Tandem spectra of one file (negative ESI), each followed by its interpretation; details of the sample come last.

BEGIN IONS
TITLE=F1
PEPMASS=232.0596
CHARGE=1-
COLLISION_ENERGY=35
72.0086 7 C2H2NO2-
103.0547 3
129.9356 3
142.9433 3
147.0443 42 C9H7O2- (*C(Cc1ccccc1)C(=O)O)
164.0708 100 C9H10NO2- (loss of CHNaO2)
END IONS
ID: [M-H+HCOONa]- of C9H11NO2: Phenylalanine, NC(Cc1ccccc1)C(=O)O. This ion alone may not settle the call. Retention time: 269 s.

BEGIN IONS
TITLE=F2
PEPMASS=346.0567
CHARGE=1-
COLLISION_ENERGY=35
78.9585 30 O3P-
96.9690 8 H2O4P-
120.9688 3
134.0464 31 C5H4N5-
211.0002 100 C5H8O7P-
346.0540 10 C10H13N5O7P- (precursor)
END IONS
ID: Ion formula C10H13N5O7P-; adduct and structure open. Retention time: 264 s.

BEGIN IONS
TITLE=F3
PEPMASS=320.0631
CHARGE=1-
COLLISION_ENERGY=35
86.0241 4
110.0239 100 C5H4NO2-
111.0080 10 C5H3O3-
128.0346 25 C5H6NO3-
146.0450 2
172.0606 4
196.0604 3
216.0504 2
240.0502 29 C10H10NO6- (loss of CH4O4)
284.0399 3
302.0503 4 C11H12NO9- (loss of H2O)
END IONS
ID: Likely formula C11H15NO10 ([M-H]-, ion C11H14NO10-). Retention time: 267 s.
Ranked candidates for C11H15NO10 [M-H]-: O=C(O)CCC(NC(=O)CC(O)(CC(=O)O)C(=O)O)C(=O)O: 0.47 | O=C(O)CCC(NC(=O)C(O)(CC(=O)O)CC(=O)O)C(=O)O: 0.30 | other: 0.23

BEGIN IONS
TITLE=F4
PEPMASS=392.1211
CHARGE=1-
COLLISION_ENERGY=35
87.0082 100 C3H3O3-
98.0605 18 C5H8NO-
100.0400 2
170.0449 20 C7H8NO4-
END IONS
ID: Likely formula C15H23NO11 ([M-H]-, ion C15H22NO11-). Retention time: 271 s.
Ranked candidates for C15H23NO11 [M-H]-: CC(=O)NC1C(O)CC(O)(C(=O)O)OC1C(O)C(COC(C)=O)OC(C)=O: 0.18 | CC(=O)NC1C(O)CC(O)(C(=O)O)OC1C(OC(C)=O)C(O)COC(C)=O: 0.12 | CC(=O)NC(C(O)CC(=O)C(=O)O)C(O)C(OC(C)=O)C(O)COC(C)=O: 0.03 | other: 0.67

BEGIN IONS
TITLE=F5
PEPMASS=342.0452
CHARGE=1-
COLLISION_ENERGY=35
54.9128 3
78.9585 3
96.9690 4
98.0235 4
106.0556 3
111.0079 11 C5H3O3-
133.1406 3
148.0369 9 C6H7NNaO2-
151.0253 38
157.1085 3
164.9857 3
166.0476 100 C6H9NNaO3-
168.0269 30 C5H7NNaO4-
194.0424 72 C7H9NNaO4-
196.9886 3
199.9598 3
219.0410 3
220.0216 8 C8H7NNaO5-
238.0320 59 C8H9NNaO6-
274.0914 6
283.0671 20
342.0421 33 C11H13NNaO10- (precursor)
END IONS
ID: Likely formula C11H15NO10 ([M+Na-2H]-, ion C11H13NNaO10-). This ion alone may not settle the call. Retention time: 271 s.

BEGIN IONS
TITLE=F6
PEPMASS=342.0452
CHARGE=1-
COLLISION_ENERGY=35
52.9450 2
78.9584 3
87.0081 4
98.0241 2
100.0761 2
111.0081 15 C5H3O3-
128.0347 3
148.0369 8 C6H7NNaO2-
150.0166 3
164.0320 3
166.0476 100 C6H9NNaO3-
168.0269 31 C5H7NNaO4-
186.8644 2
194.0424 87 C7H9NNaO4-
218.0418 3
220.0214 5 C8H7NNaO5-
238.0321 64 C8H9NNaO6-
280.0431 2
322.3745 2
342.0422 37 C11H13NNaO10- (precursor)
END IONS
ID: Likely formula C11H15NO10 ([M+Na-2H]-, ion C11H13NNaO10-). This ion alone may not settle the call. Retention time: 261 s.

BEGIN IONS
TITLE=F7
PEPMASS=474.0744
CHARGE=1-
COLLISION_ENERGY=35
82.9456 5
87.9246 2
89.9403 3
101.9401 5
126.9353 10
127.9432 3
145.9299 5
175.0082 7 C2H7O9-
188.9875 3
216.9817 5 C3H5O11-
218.9977 41 C3H7O11-
221.0133 19 C3H9O11-
237.0087 7 C3H9O12-
265.0031 100 C4H9O13-
338.0714 3
382.0600 5 C12H16NO13- (loss of C2H4O4)
384.0755 5 C12H18NO13- (loss of C2H2O4)
END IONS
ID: Level 4: C14H20NO17-. Retention time: 271 s.

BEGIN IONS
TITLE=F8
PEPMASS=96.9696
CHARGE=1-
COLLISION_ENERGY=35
78.9585 100 O3P- (loss of H2O)
79.9568 9
96.9690 12 H2O4P- (precursor)
END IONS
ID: Ion formula H2O4P-; adduct and structure open. Possibly formed in the source. Retention time: 264 s.

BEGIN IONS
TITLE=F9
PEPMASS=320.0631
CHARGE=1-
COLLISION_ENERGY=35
86.0241 4 C3H4NO2-
110.0239 100 C5H4NO2-
111.0080 10 C5H3O3-
128.0345 26 C5H6NO3-
146.0449 2
172.0606 4
196.0605 3
216.0503 3
240.0501 31 C10H10NO6- (loss of CH4O4)
284.0398 4
302.0503 4 C11H12NO9- (loss of H2O)
END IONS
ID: Likely formula C11H15NO10 ([M-H]-, ion C11H14NO10-). Retention time: 262 s.
Ranked candidates for C11H15NO10 [M-H]-: O=C(O)CCC(NC(=O)CC(O)(CC(=O)O)C(=O)O)C(=O)O: 0.47 | O=C(O)CCC(NC(=O)C(O)(CC(=O)O)CC(=O)O)C(=O)O: 0.30 | other: 0.23

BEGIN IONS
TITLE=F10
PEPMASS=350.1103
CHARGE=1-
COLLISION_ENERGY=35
51.9081 3
87.0082 100 C3H3O3-
98.0605 34 C5H8NO-
100.0395 4 C4H6NO2-
103.9968 3
112.0633 3
126.0546 6 C6H8NO2-
148.8136 5
159.8864 3
170.0449 30 C7H8NO4-
209.9260 3
236.9417 3
257.8053 3
279.9614 3
337.8494 3
END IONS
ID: Likely formula C13H21NO10 ([M-H]-, ion C13H20NO10-). Retention time: 266 s.
Ranked candidates for C13H21NO10 [M-H]-: N-Acetyl-9-O-acetylneuraminic acid, CC(=O)NC1C(O)CC(O)(C(=O)O)OC1C(O)C(O)COC(C)=O: 0.47 | 7-O-Acetyl-N-acetylneuraminic acid, CC(=O)NC1C(O)CC(O)(C(=O)O)OC1C(OC(C)=O)C(O)CO: 0.10 | CC(=O)NC(C(O)CC(=O)C(=O)O)C(O)C(O)C(O)COC(C)=O: 0.05 | CC(=O)NC1C(O)CC(O)(C(=O)O)OC1C(O)C(CO)OC(C)=O: 0.04 | CC(=O)NC1C(OC(C)=O)CC(O)(C(=O)O)OC1C(O)C(O)CO: 0.03 | other: 0.31

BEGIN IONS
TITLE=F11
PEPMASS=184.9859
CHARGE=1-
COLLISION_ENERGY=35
67.0559 3
78.9584 100 O3P-
96.9690 99 H2O4P- (loss of C3H4O3)
99.9251 8
116.9278 62
119.0654 3
124.1378 3
148.8133 5
148.8225 4
156.8939 5
184.9842 7 C3H6O7P- (precursor)
END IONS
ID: Ion formula C3H6O7P-; adduct and structure open. Retention time: 265 s.

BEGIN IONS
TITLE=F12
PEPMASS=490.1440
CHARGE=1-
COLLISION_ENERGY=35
133.0147 10
150.0412 100 C5H4N5O-
444.1351 40 C16H22N5O10- (loss of CH2O2)
END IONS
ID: Ion formula C17H24N5O12-; adduct and structure open. Retention time: 259 s.

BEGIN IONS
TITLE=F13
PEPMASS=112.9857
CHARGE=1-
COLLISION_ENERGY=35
68.9952 100 CF3- (loss of CO2)
73.9444 6
76.9808 7
84.0889 7
84.9901 8 CF3O- (loss of CO)
112.9852 16 C2F3O2- (precursor)
END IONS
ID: Likely formula C2HF3O2 ([M-H]-, ion C2F3O2-). Retention time: 265 s.
Ranked candidates for C2HF3O2 [M-H]-: Trifluoroacetic acid, O=C(O)C(F)(F)F: 0.41 | 2,2-difluoro-2-hydroxyacetyl fluoride, O=C(F)C(O)(F)F: 0.15 | difluoromethyl carbonofluoridate, O=C(F)OC(F)F: 0.04 | other: 0.40

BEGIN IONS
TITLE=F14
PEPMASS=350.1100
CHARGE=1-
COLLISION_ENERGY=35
59.8988 4
87.0082 100 C3H3O3-
89.0093 4
98.0604 34 C5H8NO-
148.8082 7
148.8159 6
149.9121 4
150.0410 5
170.0449 32 C7H8NO4-
252.1306 5
END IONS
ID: Likely formula C13H21NO10 ([M-H]-, ion C13H20NO10-). Retention time: 259 s.
Ranked candidates for C13H21NO10 [M-H]-: N-Acetyl-9-O-acetylneuraminic acid, CC(=O)NC1C(O)CC(O)(C(=O)O)OC1C(O)C(O)COC(C)=O: 0.47 | 7-O-Acetyl-N-acetylneuraminic acid, CC(=O)NC1C(O)CC(O)(C(=O)O)OC1C(OC(C)=O)C(O)CO: 0.10 | CC(=O)NC(C(O)CC(=O)C(=O)O)C(O)C(O)C(O)COC(C)=O: 0.05 | CC(=O)NC1C(O)CC(O)(C(=O)O)OC1C(O)C(CO)OC(C)=O: 0.04 | CC(=O)NC1C(OC(C)=O)CC(O)(C(=O)O)OC1C(O)C(O)CO: 0.03 | other: 0.31

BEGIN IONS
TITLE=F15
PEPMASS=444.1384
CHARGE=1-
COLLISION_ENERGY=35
96.9592 3
133.0149 18
150.0412 100 C5H4N5O-
211.0003 3
346.0544 4
444.1353 13 C16H22N5O10- (precursor)
END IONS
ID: Likely formula C16H23N5O10 ([M-H]-, ion C16H22N5O10-). Retention time: 259 s.

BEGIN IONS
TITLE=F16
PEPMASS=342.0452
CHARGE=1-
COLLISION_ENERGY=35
87.0081 4
96.9690 3
100.0398 3
100.0761 3
111.0080 12 C5H3O3-
128.0346 2
138.0166 2
148.0372 8 C6H7NNaO2-
150.0165 4
151.0250 6
161.9084 2
166.0476 100 C6H9NNaO3-
168.0269 28 C5H7NNaO4-
173.0085 2
194.0424 86 C7H9NNaO4-
213.0006 3
218.0415 4 C9H9NNaO4-
220.0218 6 C8H7NNaO5-
238.0320 65 C8H9NNaO6-
280.0438 3
283.0676 5
342.0424 43 C11H13NNaO10- (precursor)
END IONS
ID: Likely formula C11H15NO10 ([M+Na-2H]-, ion C11H13NNaO10-). This ion alone may not settle the call. Retention time: 266 s.

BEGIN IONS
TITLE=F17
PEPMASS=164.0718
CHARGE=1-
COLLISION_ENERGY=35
72.0085 15 C2H2NO2- (loss of C7H8)
91.0547 3
147.0442 100 C9H7O2- (loss of NH3)
164.0708 59 C9H10NO2- (precursor)
END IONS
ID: [M-H]- of C9H11NO2: Phenylalanine, NC(Cc1ccccc1)C(=O)O. Retention time: 270 s.
Ranked candidates for C9H11NO2 [M-H]-: Phenylalanine, NC(Cc1ccccc1)C(=O)O: 0.97 | other: 0.03

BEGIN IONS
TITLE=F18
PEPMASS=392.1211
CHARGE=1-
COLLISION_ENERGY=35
87.0082 100 C3H3O3-
98.0605 19 C5H8NO-
170.0451 19 C7H8NO4-
211.0000 2
329.1820 5
END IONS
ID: Likely formula C15H23NO11 ([M-H]-, ion C15H22NO11-). Retention time: 266 s.
Ranked candidates for C15H23NO11 [M-H]-: CC(=O)NC1C(O)CC(O)(C(=O)O)OC1C(O)C(COC(C)=O)OC(C)=O: 0.18 | CC(=O)NC1C(O)CC(O)(C(=O)O)OC1C(OC(C)=O)C(O)COC(C)=O: 0.12 | CC(=O)NC(C(O)CC(=O)C(=O)O)C(O)C(OC(C)=O)C(O)COC(C)=O: 0.03 | other: 0.67

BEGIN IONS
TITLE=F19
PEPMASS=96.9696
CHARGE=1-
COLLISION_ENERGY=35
78.9585 100 O3P- (loss of H2O)
79.9568 8
96.9690 12 H2O4P- (precursor)
END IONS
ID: Ion formula H2O4P-; adduct and structure open. Possibly formed in the source. Retention time: 259 s.

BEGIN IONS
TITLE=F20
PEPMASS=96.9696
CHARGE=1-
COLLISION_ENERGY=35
78.9585 100 O3P- (loss of H2O)
79.9568 12
96.9690 10 H2O4P- (precursor)
END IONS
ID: Ion formula H2O4P-; adduct and structure open. Possibly formed in the source. Retention time: 269 s.

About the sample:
Species: Homo sapiens
Instrument: Thermo Fusion Tribrid Orbitrap
This injection: treatment: none (non-IBD control); material: colon biopsy; clinical group: non-IBD control; sample source: Biopsy; chromatography: Reversed phase; ACQUITY UPLC CSH C18 (100 x 1 mm, 1.7 um); factor: Control
Title: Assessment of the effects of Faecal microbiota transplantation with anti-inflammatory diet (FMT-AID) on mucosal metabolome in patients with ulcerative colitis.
